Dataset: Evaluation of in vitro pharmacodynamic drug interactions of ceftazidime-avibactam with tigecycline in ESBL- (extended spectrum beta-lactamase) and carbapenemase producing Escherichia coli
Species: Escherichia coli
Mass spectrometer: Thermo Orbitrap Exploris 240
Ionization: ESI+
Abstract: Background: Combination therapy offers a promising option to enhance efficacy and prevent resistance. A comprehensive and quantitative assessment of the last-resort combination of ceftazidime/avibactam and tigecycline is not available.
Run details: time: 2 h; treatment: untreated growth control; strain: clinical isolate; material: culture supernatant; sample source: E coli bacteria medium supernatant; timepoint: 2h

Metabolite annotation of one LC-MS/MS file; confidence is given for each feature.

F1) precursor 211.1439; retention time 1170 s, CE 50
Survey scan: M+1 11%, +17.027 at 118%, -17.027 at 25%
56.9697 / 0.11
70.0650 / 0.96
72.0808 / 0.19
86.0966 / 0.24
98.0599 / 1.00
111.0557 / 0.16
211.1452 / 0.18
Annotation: Ion formula C11H19N2O2+; adduct and structure open. Class: Carboxylic acids and derivatives.
Peak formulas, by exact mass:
211.1452: precursor
111.0557: C5H7N2O+
98.0599: C5H8NO+
86.0966: C5H12N+
72.0808: C4H10N+
70.0650: C4H8N+

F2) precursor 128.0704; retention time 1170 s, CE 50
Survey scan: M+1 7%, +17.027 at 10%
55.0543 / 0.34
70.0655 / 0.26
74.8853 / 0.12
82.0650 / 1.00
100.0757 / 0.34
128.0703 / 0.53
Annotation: Ion C6H10NO2+, likely [M+H]+ of C6H9NO2; structure open.
Peak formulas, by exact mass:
128.0703: precursor
100.0757: C5H10NO+ (CO lost)
82.0650: C5H8N+ (CH2O2 lost)
70.0655: C4H8N+ (C2H2O2 lost)
55.0543: C4H7+ (C2H3NO2 lost)

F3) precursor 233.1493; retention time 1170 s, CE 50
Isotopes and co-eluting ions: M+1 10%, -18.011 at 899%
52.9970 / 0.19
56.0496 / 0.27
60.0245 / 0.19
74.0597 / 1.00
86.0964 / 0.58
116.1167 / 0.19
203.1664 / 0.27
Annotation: Ion C10H21N2O4+, likely [M+H]+ of C10H20N2O4; structure open. Class: Carboxylic acids and derivatives.
Ranked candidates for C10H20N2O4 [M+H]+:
Threonylleucine, CC(C)CC(NC(=O)C(N)C(C)O)C(=O)O: 0.11
Thr-Ile, CCC(C)C(NC(=O)C(N)C(C)O)C(=O)O: 0.05
something else: 0.84
Peak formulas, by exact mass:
86.0964: C5H12N+
74.0597: C3H8NO+
56.0496: C3H6N+

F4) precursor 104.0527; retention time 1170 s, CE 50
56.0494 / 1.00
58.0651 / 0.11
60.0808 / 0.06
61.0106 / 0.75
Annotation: Ion C4H10NS+, likely [M+H]+ of C4H9NS; structure open.
Ranked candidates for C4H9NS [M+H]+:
CSCCC=N (in silico): 0.17
1-(methylsulfanylmethyl)aziridine, CSCN1CC1: 0.10
N-(methylsulfanylmethyl)ethenamine, C=CNCSC: 0.05
something else: 0.68
Peak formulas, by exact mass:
61.0106: C2H5S+ (C2H5N lost)
60.0808: C3H10N+ (CS lost)
58.0651: C3H8N+ (CH2S lost)
56.0494: C3H6N+ (CH4S lost)

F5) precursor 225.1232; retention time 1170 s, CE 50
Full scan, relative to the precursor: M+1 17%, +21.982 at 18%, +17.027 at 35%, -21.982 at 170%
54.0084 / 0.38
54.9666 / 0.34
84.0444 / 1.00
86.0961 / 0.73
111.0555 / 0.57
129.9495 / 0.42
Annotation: Ion formula C11H17N2O3+; adduct and structure open.
Peak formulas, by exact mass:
111.0555: C5H7N2O+
86.0961: C5H12N+
84.0444: C4H6NO+

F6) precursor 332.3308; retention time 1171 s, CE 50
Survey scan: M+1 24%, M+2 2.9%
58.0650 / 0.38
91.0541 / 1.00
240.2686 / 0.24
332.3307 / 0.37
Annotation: [M]+ of C23H42N: Benzyl-dimethyl-tetradecylammonium, CCCCCCCCCCCCCC[N+](C)(C)Cc1ccccc1, or an isomer much like it. Class: Benzene and substituted derivatives.
Ranked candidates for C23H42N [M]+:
Benzyl-dimethyl-tetradecylammonium, CCCCCCCCCCCCCC[N+](C)(C)Cc1ccccc1: 0.97
something else: 0.03
Peak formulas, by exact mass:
332.3307: precursor
240.2686: C16H34N+ (C7H8 lost)
91.0541: C7H7+
58.0650: C3H8N+

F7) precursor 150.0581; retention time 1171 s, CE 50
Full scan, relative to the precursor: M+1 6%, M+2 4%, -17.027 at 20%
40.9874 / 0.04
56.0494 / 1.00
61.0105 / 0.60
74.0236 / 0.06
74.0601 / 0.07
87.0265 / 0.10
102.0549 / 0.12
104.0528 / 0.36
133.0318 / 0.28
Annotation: [M+H]+ of Methionine (C5H11NO2S); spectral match. CSCCC(N)C(=O)O. Compound class: Organic acids and derivatives / Carboxylic acids and derivatives.
Peak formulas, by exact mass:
133.0318: C5H9O2S+ (NH3 lost)
104.0528: C4H10NS+ (CH2O2 lost)
102.0549: C4H8NO2+ (CH4S lost)
87.0265: C4H7S+ (CH5NO2 lost)
74.0601: C3H8NO+ (C2H4OS lost)
74.0236: C2H4NO2+ (C3H8S lost)
61.0105: C2H5S+ (C3H7NO2 lost)
56.0494: C3H6N+ (C2H6O2S lost)

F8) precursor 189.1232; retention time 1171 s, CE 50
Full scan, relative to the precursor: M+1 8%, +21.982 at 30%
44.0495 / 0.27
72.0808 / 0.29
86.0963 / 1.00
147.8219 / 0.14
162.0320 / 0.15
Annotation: Ion C8H17N2O3+, likely [M+H]+ of C8H16N2O3; structure open. Class: Carboxylic acids and derivatives.
Ranked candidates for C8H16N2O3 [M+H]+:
Gly-Ile, CCC(C)C(NC(=O)CN)C(=O)O: 0.29
something else: 0.71
Peak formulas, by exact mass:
86.0963: C5H12N+
72.0808: C4H10N+
44.0495: C2H6N+

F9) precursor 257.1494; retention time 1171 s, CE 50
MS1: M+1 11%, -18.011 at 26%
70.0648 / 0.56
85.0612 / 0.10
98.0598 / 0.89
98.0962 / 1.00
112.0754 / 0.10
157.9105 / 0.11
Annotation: Ion C12H21N2O4+, likely [M+H]+ of C12H20N2O4; structure open. Class: Carboxylic acids and derivatives.
Ranked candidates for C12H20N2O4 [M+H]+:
CCC(C)C(NC(=O)CN1CCCC1=O)C(=O)O: 0.10
CC(C)CC(NC(=O)C1CCCN1C=O)C(=O)O (in silico): 0.06
CCC(C)C(NC(=O)C1CCCN1C=O)C(=O)O (in silico): 0.05
CC(C)CC(NC(=O)CN1CCCC1=O)C(=O)O: 0.03
something else: 0.76
Peak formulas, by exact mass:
112.0754: C6H10NO+
98.0962: C6H12N+
98.0598: C5H8NO+
70.0648: C4H8N+

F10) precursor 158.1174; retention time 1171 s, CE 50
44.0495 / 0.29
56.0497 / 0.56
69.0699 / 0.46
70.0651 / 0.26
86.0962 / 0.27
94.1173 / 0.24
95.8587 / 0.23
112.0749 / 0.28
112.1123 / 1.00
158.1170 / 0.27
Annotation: Ion C8H16NO2+, likely [M+H]+ of C8H15NO2; structure open. Class: Carboxylic acids and derivatives.
Ranked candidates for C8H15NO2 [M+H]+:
2-(ethenylamino)-4-methylpentanoic acid, C=CNC(CC(C)C)C(=O)O: 0.18
2-methyl-4-(2-methylpropyl)-1,3-oxazolidin-5-one, CC(C)CC1NC(C)OC1=O: 0.09
2-(pentylideneamino)propanoic acid, CCCCC=NC(C)C(=O)O: 0.06
C=CNC(C(=O)O)C(C)CC (in silico): 0.05
something else: 0.62
Peak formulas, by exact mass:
158.1170: precursor
112.1123: C7H14N+ (CH2O2 lost)
112.0749: C6H10NO+ (C2H6O lost)
86.0962: C5H12N+ (C3H4O2 lost)
70.0651: C4H8N+ (C4H8O2 lost)
69.0699: C5H9+ (C3H7NO2 lost)
56.0497: C3H6N+
44.0495: C2H6N+

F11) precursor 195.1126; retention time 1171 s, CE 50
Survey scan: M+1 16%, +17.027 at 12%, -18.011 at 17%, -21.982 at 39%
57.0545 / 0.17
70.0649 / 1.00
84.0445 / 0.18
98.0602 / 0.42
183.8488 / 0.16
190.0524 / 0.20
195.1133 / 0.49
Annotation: Ion formula C10H15N2O2+; adduct and structure open.
Ranked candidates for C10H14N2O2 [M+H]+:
O=C1C2CCCN2C(=O)C2CCCN12: 0.44
something else: 0.56
Peak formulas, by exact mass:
195.1133: precursor
98.0602: C5H8NO+ (C5H7NO lost)
84.0445: C4H6NO+
70.0649: C4H8N+

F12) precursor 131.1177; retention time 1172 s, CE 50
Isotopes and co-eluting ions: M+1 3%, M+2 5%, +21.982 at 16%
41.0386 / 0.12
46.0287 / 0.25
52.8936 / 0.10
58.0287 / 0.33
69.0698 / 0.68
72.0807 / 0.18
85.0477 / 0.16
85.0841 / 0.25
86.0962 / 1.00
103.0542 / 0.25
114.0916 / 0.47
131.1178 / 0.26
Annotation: Ion C6H15N2O+, likely [M+H]+ of C6H14N2O; structure open. Class: Carboxylic acids and derivatives.
Ranked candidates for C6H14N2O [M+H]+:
N-(5-aminopentyl)formamide, NCCCCCNC=O: 0.45
something else: 0.55
Peak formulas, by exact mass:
131.1178: precursor
114.0916: C6H12NO+ (NH3 lost)
86.0962: C5H12N+ (CH3NO lost)
72.0807: C4H10N+ (C2H5NO lost)
69.0698: C5H9+ (CH6N2O lost)
58.0287: C2H4NO+ (C4H11N lost)
46.0287: CH4NO+ (C5H11N lost)
41.0386: C3H5+ (C3H10N2O lost)

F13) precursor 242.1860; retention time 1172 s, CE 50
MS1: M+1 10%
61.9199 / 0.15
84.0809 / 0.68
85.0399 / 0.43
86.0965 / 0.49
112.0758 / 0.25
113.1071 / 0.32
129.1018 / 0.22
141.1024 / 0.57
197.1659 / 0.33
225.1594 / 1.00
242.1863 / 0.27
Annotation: Ion C12H24N3O2+, likely [M+H]+ of C12H23N3O2; structure open.
Ranked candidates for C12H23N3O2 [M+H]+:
3-(4-aminobutyl)-6-(2-methylpropyl)piperazine-2,5-dione, CC(C)CC1NC(=O)C(CCCCN)NC1=O: 0.23
3-(4-aminobutyl)-6-[(2S)-butan-2-yl]piperazine-2,5-dione, CCC(C)C1NC(=O)C(CCCCN)NC1=O (in silico): 0.04
something else: 0.73
Peak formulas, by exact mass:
242.1863: precursor
225.1594: C12H21N2O2+ (NH3 lost)
141.1024: C7H13N2O+
129.1018: C6H13N2O+
113.1071: C6H13N2+
112.0758: C6H10NO+
86.0965: C5H12N+
85.0399: C3H5N2O+
84.0809: C5H10N+

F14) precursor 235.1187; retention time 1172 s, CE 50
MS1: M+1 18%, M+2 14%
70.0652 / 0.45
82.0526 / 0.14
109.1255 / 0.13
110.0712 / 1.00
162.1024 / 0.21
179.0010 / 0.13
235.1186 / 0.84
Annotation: Ion formula C11H15N4O2+; adduct and structure open. Class: Carboxylic acids and derivatives.
Peak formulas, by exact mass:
235.1186: precursor
162.1024: C9H12N3+ (C2H3NO2 lost)
110.0712: C5H8N3+
70.0652: C4H8N+

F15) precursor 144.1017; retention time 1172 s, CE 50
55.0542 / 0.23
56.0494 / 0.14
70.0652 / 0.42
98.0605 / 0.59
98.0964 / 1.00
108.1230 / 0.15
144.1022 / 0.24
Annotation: Ion formula C7H14NO2+; adduct and structure open.
Peak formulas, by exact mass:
144.1022: precursor
98.0964: C6H12N+ (CH2O2 lost)
98.0605: C5H8NO+ (C2H6O lost)
70.0652: C4H8N+ (C3H6O2 lost)
56.0494: C3H6N+ (C4H8O2 lost)
55.0542: C4H7+ (C3H7NO2 lost)

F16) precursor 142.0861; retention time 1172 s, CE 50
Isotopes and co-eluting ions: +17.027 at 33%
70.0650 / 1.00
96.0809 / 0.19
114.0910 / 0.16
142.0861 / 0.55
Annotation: Ion formula C7H12NO2+; adduct and structure open.
Ranked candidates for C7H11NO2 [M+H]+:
CC1OC(=O)C2CCCN12: 0.18
something else: 0.82
Peak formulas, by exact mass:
142.0861: precursor
114.0910: C6H12NO+ (CO lost)
96.0809: C6H10N+ (CH2O2 lost)
70.0650: C4H8N+ (C3H4O2 lost)

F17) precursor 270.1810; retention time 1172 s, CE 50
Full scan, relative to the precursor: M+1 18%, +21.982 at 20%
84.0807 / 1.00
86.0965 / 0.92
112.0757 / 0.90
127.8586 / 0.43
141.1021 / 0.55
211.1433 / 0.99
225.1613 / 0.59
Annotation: Ion formula C13H24N3O3+; adduct and structure open. Class: Carboxylic acids and derivatives.
Peak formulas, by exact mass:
211.1433: C11H19N2O2+ (C2H5NO lost)
141.1021: C7H13N2O+
112.0757: C6H10NO+
86.0965: C5H12N+
84.0807: C5H10N+

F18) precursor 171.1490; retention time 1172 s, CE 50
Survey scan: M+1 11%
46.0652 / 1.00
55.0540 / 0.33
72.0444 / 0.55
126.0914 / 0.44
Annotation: Ion C9H19N2O+, likely [M+H]+ of C9H18N2O; structure open.
Peak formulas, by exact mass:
126.0914: C7H12NO+ (C2H7N lost)
72.0444: C3H6NO+ (C6H13N lost)
55.0540: C4H7+
46.0652: C2H8N+

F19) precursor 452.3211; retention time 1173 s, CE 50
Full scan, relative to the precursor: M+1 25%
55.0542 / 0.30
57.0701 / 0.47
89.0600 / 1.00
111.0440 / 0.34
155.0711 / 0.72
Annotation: [M+NH4]+ of C22H42O8: Bis[2-(2-butoxyethoxy)ethyl] hexandioate, CCCCOCCOCCOC(=O)CCCCC(=O)OCCOCCOCCCC, or an isomer much like it.
Ranked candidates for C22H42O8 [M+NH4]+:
Bis[2-(2-butoxyethoxy)ethyl] hexandioate, CCCCOCCOCCOC(=O)CCCCC(=O)OCCOCCOCCCC: 0.46
something else: 0.54
Peak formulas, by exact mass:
155.0711: C8H11O3+
111.0440: C6H7O2+
89.0600: C4H9O2+
57.0701: C4H9+
55.0542: C4H7+

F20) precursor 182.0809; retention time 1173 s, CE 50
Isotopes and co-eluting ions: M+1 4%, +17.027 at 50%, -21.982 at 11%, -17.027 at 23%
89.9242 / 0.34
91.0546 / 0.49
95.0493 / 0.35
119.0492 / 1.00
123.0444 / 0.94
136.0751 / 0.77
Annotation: [M+H]+, C9H11NO3, c1(O)ccc(CC(N)C(=O)O)cc1, Tyrosine [level 2]. Belongs to Carboxylic acids and derivatives.
Peak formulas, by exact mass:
136.0751: C8H10NO+ tyrosine immonium
123.0444: C7H7O2+ (C2H5NO lost)
119.0492: C8H7O+ (CH5NO2 lost)
95.0493: C6H7O+ (C3H5NO2 lost)
91.0546: C7H7+ benzyl/tropylium

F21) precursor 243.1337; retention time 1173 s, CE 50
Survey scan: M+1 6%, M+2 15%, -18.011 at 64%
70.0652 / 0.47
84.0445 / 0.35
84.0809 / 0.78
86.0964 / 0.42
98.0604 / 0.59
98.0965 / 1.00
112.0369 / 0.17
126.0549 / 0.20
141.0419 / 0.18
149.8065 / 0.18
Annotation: Ion formula C11H19N2O4+; adduct and structure open.
Peak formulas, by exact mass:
141.0419: C6H7NO3+•
126.0549: C6H8NO2+
98.0965: C6H12N+
98.0604: C5H8NO+
86.0964: C5H12N+
84.0809: C5H10N+
84.0445: C4H6NO+
70.0652: C4H8N+

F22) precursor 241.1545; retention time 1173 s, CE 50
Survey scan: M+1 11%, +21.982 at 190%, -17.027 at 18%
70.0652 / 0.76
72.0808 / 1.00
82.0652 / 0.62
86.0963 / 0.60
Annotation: Ion formula C12H21N2O3+; adduct and structure open.
Peak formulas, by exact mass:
86.0963: C5H12N+
82.0652: C5H8N+
72.0808: C4H10N+
70.0652: C4H8N+

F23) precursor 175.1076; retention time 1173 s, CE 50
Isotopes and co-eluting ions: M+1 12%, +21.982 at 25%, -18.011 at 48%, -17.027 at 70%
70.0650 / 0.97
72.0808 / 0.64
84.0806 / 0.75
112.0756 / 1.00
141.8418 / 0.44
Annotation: Ion formula C7H15N2O3+; adduct and structure open. Class: Carboxylic acids and derivatives.
Ranked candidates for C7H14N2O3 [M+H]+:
N-epsilon-Formyl-L-lysine, NC(CCCCNC=O)C(=O)O: 0.20
something else: 0.80
Peak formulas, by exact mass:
112.0756: C6H10NO+ (CH5NO2 lost)
84.0806: C5H10N+ (C2H5NO3 lost)
72.0808: C4H10N+
70.0650: C4H8N+

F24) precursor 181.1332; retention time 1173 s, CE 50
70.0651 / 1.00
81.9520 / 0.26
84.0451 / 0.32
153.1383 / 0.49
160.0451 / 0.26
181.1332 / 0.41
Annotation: Ion formula C10H17N2O+; adduct and structure open.
Peak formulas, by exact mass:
181.1332: precursor
153.1383: C9H17N2+ (CO lost)
84.0451: C4H6NO+ (C6H11N lost)
70.0651: C4H8N+

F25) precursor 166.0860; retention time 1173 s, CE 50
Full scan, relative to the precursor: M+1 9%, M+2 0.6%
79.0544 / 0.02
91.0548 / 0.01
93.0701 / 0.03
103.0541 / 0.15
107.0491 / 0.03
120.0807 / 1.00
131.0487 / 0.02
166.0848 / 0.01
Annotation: [M+H]+, C9H11NO2, NC(Cc1ccccc1)C(=O)O, Phenylalanine [level 2]. Class: Carboxylic acids and derivatives.
Peak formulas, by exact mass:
166.0848: precursor
131.0487: C9H7O+ (H2O + NH3 lost)
120.0807: C8H10N+ (CH2O2 lost)
107.0491: C7H7O+ (C2H5NO lost)
103.0541: C8H7+ (CH5NO2 lost)
93.0701: C7H9+ (C2H3NO2 lost)
91.0548: C7H7+ (C2H5NO2 lost)
79.0544: C6H7+ (C3H5NO2 lost)
